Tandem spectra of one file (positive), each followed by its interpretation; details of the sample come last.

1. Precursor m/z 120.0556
strong (>30%): 79.0293 [C4H3N2+ loss of C2H3N] 120.0557 [C6H6N3+ precursor]
medium (5-30%): 68.0499 93.0448 [C5H5N2+ loss of HCN]
weak (<5%): 52.0188 [C3H2N+ loss of C3H4N2] 66.0342 [C4H4N+ loss of C2H2N2] 91.0544
Result: Ion formula C6H6N3+; adduct and structure open. It comes off at 23 s.

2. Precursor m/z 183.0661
strong (>30%): 81.0702 [C6H9+ loss of C3H2O4] 93.0702 [C7H9+ loss of C2H2O4] 95.0493 [C6H7O+ loss of C3H4O3] 95.0855 [C7H11+ loss of C2O4] 97.0648 [C6H9O+ loss of C3H2O3] 99.0441 [C5H7O2+ loss of C4H4O2] 109.1011 123.0442 [C7H7O2+ loss of C2H4O2] 123.0805 125.0597 [C7H9O2+ loss of C2H2O2] 137.0957 140.0465 [C7H8O3+•] 155.0705 [C8H11O3+ loss of CO] 165.0912 165.9778
medium (5-30%): 57.0340 [C3H5O+ loss of C6H6O3] 57.0704 67.0547 [C5H7+ loss of C4H4O4] 69.0704 [C5H9+ loss of C4H2O4] 71.0496 [C4H7O+ loss of C5H4O3] 71.0859 79.0546 [C6H7+ loss of C3H4O4] 83.0493 [C5H7O+ loss of C4H4O3] 85.0285 [C4H5O2+ loss of C5H6O2] 91.0546 [C7H7+ loss of C2H4O4] 105.0336 [C7H5O+ loss of C2H6O3] 109.0641 [C7H9O+ loss of C2H2O3] 119.0856 121.1012 137.0598 [C8H9O2+ loss of CH2O2] 137.1330 141.0903 147.0802 147.1166 155.1068 165.1269
Result: C9H11O4+; most likely C9H10O4 as [M+H]+. No structure assigned. It comes off at 29 s.

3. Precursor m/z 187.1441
strong (>30%): 86.0966 [C5H12N+ loss of C4H7NO2] 128.1070 [C7H14NO+ from *CCCCCNC(C)=O] 145.1336 [C7H17N2O+ loss of C2H2O]
medium (5-30%): 72.0447 [C3H6NO+ loss of C6H13NO] 114.0914 [C6H12NO+ from *CCCCNC(C)=O] 187.1442 [C9H19N2O2+ precursor]
weak (<5%): 131.1179 [C6H15N2O+ loss of C3H4O] 146.1375 169.1337 [C9H17N2O+ loss of H2O]
Result: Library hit: N-(5-acetamidopentyl)acetamide; C9H18N2O2; [M+H]+; CC(=O)NCCCCCNC(C)=O. It comes off at 34 s.

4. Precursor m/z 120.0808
strong (>30%): 120.0809 [C8H10N+ precursor]
medium (5-30%): 56.9653 91.0543 [C7H7+ loss of CH3N] 93.0700 [C7H9+ loss of HCN] 103.0543 [C8H7+ loss of NH3] 108.0389
weak (<5%): 55.0548 [C4H7+ loss of C4H3N] 56.0501 65.0391 74.0604 79.0180 79.0544 82.0654 [C5H8N+ loss of C3H2] 84.9599 88.0043 88.0230 95.0492 97.0077 97.0329 97.9914 100.0757 102.0913 104.0576 106.0380 109.0047 111.0442 113.9638 116.0020 117.0442 118.0649
Result: Ion formula C8H10N+; adduct and structure open. It comes off at 35 s.

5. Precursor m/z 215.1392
strong (>30%): 72.0811 [C4H10N+ valine immonium] 116.0707 [C5H10NO2+ from *N1CCCC1C(=O)O]
medium (5-30%): 70.0655 [C4H8N+ pyrrolinium (proline/pyrrolidine immonium)] 215.1395 [C10H19N2O3+ precursor]
weak (<5%): 55.0548 [C4H7+ loss of C6H12N2O3] 86.0966 [C5H12N+ loss of C5H7NO3] 169.0612
Result: Valylproline, C10H18N2O3, [M+H]+, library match (level 2). SMILES CC(C)C(N)C(=O)N1CCCC1C(=O)O. Belongs to Carboxylic acids and derivatives. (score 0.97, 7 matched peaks). It comes off at 35 s.

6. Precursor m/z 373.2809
strong (>30%): 145.1336 [C7H17N2O+] 187.1442 [C9H19N2O2+ loss of C9H18N2O2]
medium (5-30%): 86.0966 [C5H12N+] 128.1070 [C7H14NO+]
weak (<5%): 169.1337 188.1478
Result: Ion formula C18H37N4O4+; adduct and structure open. Class: Carboxylic acids and derivatives. It comes off at 36 s.

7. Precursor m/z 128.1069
strong (>30%): 69.0703 [C5H9+ loss of C2H5NO] 81.0701 [C6H9+ loss of CH5NO] 83.0493 [C5H7O+ loss of C2H7N] 85.0286 85.0650 [C5H9O+ loss of C2H5N] 86.0966 [C5H12N+ loss of C2H2O] 99.0805 [C6H11O+ loss of CH3N] 128.1070 [C7H14NO+ precursor]
medium (5-30%): 55.0184 [C3H3O+ loss of C4H11N] 55.0548 [C4H7+ loss of C3H7NO] 56.9653 57.0340 [C3H5O+ loss of C4H9N] 60.0449 [C2H6NO+ loss of C5H8] 67.0546 [C5H7+ loss of C2H7NO] 71.0495 [C4H7O+ loss of C3H7N] 72.0447 [C3H6NO+ loss of C4H8] 79.0545 [C6H7+ loss of CH7NO] 81.0338 82.0734 83.0858 [C6H11+ loss of CH3NO] 86.0319 86.0603 [C4H8NO+ loss of C3H6] 100.0245 100.0839 105.0033 109.0649 110.0683 111.0443 111.0804 [C7H11O+ loss of NH3] 112.0281 117.0380
weak (<5%): 69.0340 [C4H5O+ loss of C3H9N] 84.0811 [C5H10N+ loss of C2H4O] 93.0699 [C7H9+ loss of H2O + NH3] 103.0228 109.0286
Result: Ion formula C7H14NO+; adduct and structure open. Possibly formed in the source. It comes off at 36 s.

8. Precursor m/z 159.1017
strong (>30%): 97.0649 [C6H9O+ loss of C2H6O2] 113.9637 141.0910 [C8H13O2+ loss of H2O]
medium (5-30%): 55.9349 71.0495 [C4H7O+ loss of C4H8O2] 72.9374 81.0701 [C6H9+ loss of C2H6O3] 90.9477 95.0492 [C6H7O+ loss of C2H8O2] 95.0856 [C7H11+ loss of CH2O2 + H2O] 100.0757 113.0597 [C6H9O2+ loss of C2H6O] 123.0804 125.0026 128.9507 131.9743 135.9454 141.0547 146.9613 153.9560
weak (<5%): 55.0183 56.9653 67.0546 70.0655 79.0545 88.9686 97.0077 98.0683 99.0441 106.9919 107.9503 108.9582 112.1122 123.0441 125.9611 141.9588
Result: C8H15O3+; most likely C8H14O3 as [M+H]+. No structure assigned. It comes off at 38 s.

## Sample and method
Organism or sample type: Homo sapiens
Mass spectrometer: Q Exactive
Run details: extract: ethanol-water (9:1); clinical group: healthy; method: C18 positive ESI, Q Exactive; material: vagina
Project: Amerindians UrbanizationGradient
